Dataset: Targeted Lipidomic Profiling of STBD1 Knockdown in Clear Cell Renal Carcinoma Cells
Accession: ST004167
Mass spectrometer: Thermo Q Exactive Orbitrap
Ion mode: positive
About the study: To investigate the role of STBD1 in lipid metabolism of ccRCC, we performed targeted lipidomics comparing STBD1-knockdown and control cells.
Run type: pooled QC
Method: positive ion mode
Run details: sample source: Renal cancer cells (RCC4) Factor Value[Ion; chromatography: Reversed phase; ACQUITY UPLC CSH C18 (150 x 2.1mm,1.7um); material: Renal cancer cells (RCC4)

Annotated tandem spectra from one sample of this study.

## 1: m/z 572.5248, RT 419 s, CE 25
intense (40-100%)	283.2636 [C18H35O2+] 572.5231 [precursor]
faint (0-10%)	486.8156 311.1874
-> Ion formula C34H70NO5+; adduct and structure open. Estimated probability 0.95.

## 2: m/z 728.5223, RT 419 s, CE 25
intense (40-100%)	184.0736 [C5H15NO4P+]
faint (0-10%)	580.4996 86.0972 [C5H12N+] 140.9229 96.0399 368.0683 225.0865 133.0867 212.9627
-> [M+H]+ of PC 32:3, C40H74NO8P (rule-based lipid annotation).

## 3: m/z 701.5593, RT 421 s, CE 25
intense (40-100%)	184.0735 [C5H15NO4P+]
faint (0-10%)	86.0971 [C5H12N+] 146.9819
-> Ion C39H78N2O6P+, likely [M+H]+ of C39H77N2O6P; structure open. Likely class: Sphingolipids. Estimated probability 1.00.

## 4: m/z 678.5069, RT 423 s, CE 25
intense (40-100%)	184.0735 [C5H15NO4P+]
faint (0-10%)	86.0971
-> Ion C36H73NO8P+, likely [M+H]+ of C36H72NO8P; structure open. Estimated probability 1.00.

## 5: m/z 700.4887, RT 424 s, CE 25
intense (40-100%)	146.9819 [C2H5NaO4P+] 517.4234 [C31H58NaO4+]
moderate (10-40%)	641.4150 700.4885 [precursor] 86.0971 [C5H12N+] 495.4408 [C29H60NaO4+]
faint (0-10%)	184.0738 413.2054 211.2046
-> PC 28:0, C36H72NO8P, [M+Na]+ (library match).

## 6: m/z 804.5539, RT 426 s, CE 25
intense (40-100%)	184.0735 [C5H15NO4P+]
faint (0-10%)	86.0971 [C5H12N+]
-> Ion C46H79NO8P+, likely [M+H]+ of C46H78NO8P; structure open. Likely class: Glycerophospholipids. Estimated probability 0.98.

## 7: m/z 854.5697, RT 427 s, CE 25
intense (40-100%)	184.0734 [C5H15NO4P+]
faint (0-10%)	86.0970 [C5H12N+]
-> phosphatidylcholine; PC 42:10; C50H80NO8P; [M+H]+.

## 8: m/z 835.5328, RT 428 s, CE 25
intense (40-100%)	575.5060 [C37H67O4+] 650.5235
moderate (10-40%)	81.0708 [C6H9+] 353.3036 93.0705 [C7H9+] 135.1167 [C10H15+] 109.1012 [C8H13+] 79.0551 [C6H7+] 246.9816 184.0749 83.0858 [C6H11+] 691.8338 265.2548 [C18H33O+] 540.2228
-> Ion C43H80O13P+, likely [M+H]+ of C43H79O13P; structure open. Likely class: Glycerophospholipids. Estimated probability 0.99.

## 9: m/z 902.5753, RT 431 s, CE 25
intense (40-100%)	625.5191 [C34H74O7P+] 339.2890
moderate (10-40%)	95.0862 [C7H11+]
faint (0-10%)	203.1799 [C15H23+] 719.4995 81.0709 [C6H9+] 133.1016 [C10H13+] 265.2527 109.1016 [C8H13+] 146.9823 93.0708 [C7H9+] 107.0856 [C8H11+] 105.0702 [C8H9+] 83.0864 [C6H11+] 131.0856 [C10H11+] 135.1170 [C10H15+] 843.5104 119.0854 [C9H11+] 341.9536 163.1486 [C12H19+] 637.5272 [C35H73O9+] 97.1021 [C7H13+]
-> Ion C47H85NO13P+, likely [M+NH4]+ of C47H81O13P; structure open. Estimated probability 0.92.

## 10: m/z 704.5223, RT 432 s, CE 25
intense (40-100%)	184.0735 [C5H15NO4P+]
faint (0-10%)	86.0971
-> [M+H]+ of PC 30:1, C38H74NO8P. Estimated probability 0.99.

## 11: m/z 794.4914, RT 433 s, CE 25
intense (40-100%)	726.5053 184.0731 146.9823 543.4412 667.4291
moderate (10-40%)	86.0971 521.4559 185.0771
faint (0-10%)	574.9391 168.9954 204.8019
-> Unassigned.

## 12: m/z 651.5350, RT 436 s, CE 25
intense (40-100%)	651.5335 [precursor]
moderate (10-40%)	95.0861 [C7H11+] 81.0705 [C6H9+] 131.0860 [C10H11+] 109.1014 [C8H13+] 91.0549 [C7H7+] 93.0705 [C7H9+] 83.0862 [C6H11+] 121.1015 [C9H13+] 107.0861 [C8H11+] 135.1171 [C10H15+] 79.0549 [C6H7+] 97.1018 [C7H13+] 119.0857 [C9H11+] 201.1634 133.1014 [C10H13+] 159.1169 [C12H15+]
faint (0-10%)	105.0706 [C8H9+] 265.2529 [C18H33O+] 117.0704 [C9H9+] 111.1169 [C8H15+] 147.1168 [C11H15+]
-> The ion is best explained as C43H71O4+.

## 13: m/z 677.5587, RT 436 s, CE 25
intense (40-100%)	184.0734 [C5H15NO4P+]
faint (0-10%)	86.0970
-> Ion C37H78N2O6P+, likely [M+H]+ of C37H77N2O6P; structure open. Estimated probability 0.93.

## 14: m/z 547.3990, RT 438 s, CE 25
intense (40-100%)	111.0443 [C6H7O2+] 129.0547 [C6H9O3+] 135.0806 [C9H11O+] 85.1018 [C6H13+] 95.0861 [C7H11+] 109.1016 [C8H13+]
moderate (10-40%)	81.0705 [C6H9+] 123.1170 [C9H15+] 97.1016 [C7H13+] 83.0498 [C5H7O+] 81.0343 [C5H5O+] 267.2686 [C18H35O+] 413.3248 111.1171 [C8H15+] 119.0857 [C9H11+] 85.0960 83.0865 [C6H11+] 470.6706 454.9345
-> Ion formula C33H55O6+; adduct and structure open. Estimated probability 0.94.

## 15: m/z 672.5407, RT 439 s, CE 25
intense (40-100%)	264.2686
moderate (10-40%)	236.2374 [C16H30N+] 492.4784 [C32H62NO2+] 474.4680 [C32H60NO+]
faint (0-10%)	264.2421 654.5257 282.2780 228.2324 [C14H30NO+] 252.2681 133.0866 462.4647 447.1357 465.1916
-> Fragments are those of a hexosylceramide. Mass fits HexCer 32:1;O2, C38H73NO8, as [M+H]+. Sum composition; the individual chains are not resolved.

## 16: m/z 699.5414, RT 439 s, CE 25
intense (40-100%)	640.4687 [C34H68NNaO6P+ loss of C3H9N] 516.4754 119.0859 [C9H11+] 699.5433 [precursor]
moderate (10-40%)	146.9824 [C2H5NaO4P+] 86.0972 [C5H12N+] 120.0888 494.4889 135.0805 [C9H11O+]
faint (0-10%)	268.2727 129.0546 [C6H9O3+] 414.3293 194.2282 374.9648 200.9771 123.1179 [C9H15+] 152.0722 [C8H10NO2+] 86.1014
-> [M+Na]+ of SM 32:0;O2, C37H77N2O6P. Estimated probability 0.91.

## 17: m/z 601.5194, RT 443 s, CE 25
intense (40-100%)	601.5199 [precursor] 81.0706 [C6H9+] 95.0862 [C7H11+]
moderate (10-40%)	109.1015 [C8H13+] 83.0861 [C6H11+] 121.1012 [C9H13+] 123.1174 [C9H15+] 97.1017 [C7H13+] 135.1171 [C10H15+] 79.0548 [C6H7+]
faint (0-10%)	265.2522 247.2421 107.0863 [C8H11+] 263.2357 111.1176 [C8H15+] 93.0704 [C7H9+] 137.1329 [C10H17+] 99.0811 [C6H11O+] 105.0703 [C8H9+] 129.1279 [C8H17O+] 196.1205
-> Ion C39H69O4+, likely [M+H-H2O]+ of C39H70O5; structure open. Likely class: Glycerolipids. Estimated probability 0.93.

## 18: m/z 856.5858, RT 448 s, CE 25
intense (40-100%)	184.0735 [C5H15NO4P+]
faint (0-10%)	86.0972 [C5H12N+]
-> Lipid: PC 42:9 (C50H82NO8P, [M+H]+). Only the total of carbons and double bonds is known.

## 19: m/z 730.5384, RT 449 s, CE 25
intense (40-100%)	184.0735 [C5H15NO4P+]
faint (0-10%)	86.0971 [C5H12N+]
-> Ion formula C40H77NO8P+; adduct and structure open. Likely class: Glycerophospholipids. Estimated probability 1.00.

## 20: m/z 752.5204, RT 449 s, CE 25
intense (40-100%)	146.9818 [C2H5NaO4P+] 569.4536 752.5190 [precursor] 693.4478 [C37H67NaO8P+ loss of C3H9N]
moderate (10-40%)	86.0970 [C5H12N+] 547.4693
faint (0-10%)	184.0737 675.6038 323.8525 95.0863 549.2736
-> Ion C40H76NNaO8P+, likely [M+Na]+ of C40H76NO8P; structure open. Likely class: Glycerophospholipids. Estimated probability 0.96.
